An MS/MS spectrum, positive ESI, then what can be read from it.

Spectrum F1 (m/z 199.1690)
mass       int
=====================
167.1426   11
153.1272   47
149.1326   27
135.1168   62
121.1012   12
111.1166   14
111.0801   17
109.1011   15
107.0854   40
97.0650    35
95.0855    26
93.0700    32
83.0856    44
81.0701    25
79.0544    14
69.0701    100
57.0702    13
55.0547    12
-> Composition C12H23O2+; not identified further. Estimated probability 1.00. Observed at 5.4 min.
Peaks: 55.0547 = C4H7+; 57.0702 = C4H9+; 69.0701 = C5H9+; 79.0544 = C6H7+; 81.0701 = C6H9+; 83.0856 = C6H11+; 93.0700 = C7H9+; 95.0855 = C7H11+; 97.0650 = C6H9O+; 107.0854 = C8H11+ (C4H12O2 lost); 109.1011 = C8H13+ (C4H10O2 lost); 111.0801 = C7H11O+ (C5H12O lost); 111.1166 = C8H15+ (C4H8O2 lost); 121.1012 = C9H13+ (C3H10O2 lost); 135.1168 = C10H15+ (C2H8O2 lost); 149.1326 = C11H17+ (CH6O2 lost); 153.1272 = C10H17O+ (C2H6O lost); 167.1426 = C11H19O+ (CH4O lost)

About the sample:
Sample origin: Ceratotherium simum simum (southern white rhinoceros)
MS platform: Q Exactive
Latitude and longitude as deposited: 32.88 N, 117.23 W
Extract: methanol-water (1:1)
Setting: zoo
Health: healthy
Material: feces
Method: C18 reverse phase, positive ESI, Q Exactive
Sex: female
Title: SD Zoo - Rhino fecal samples 2019
Accession: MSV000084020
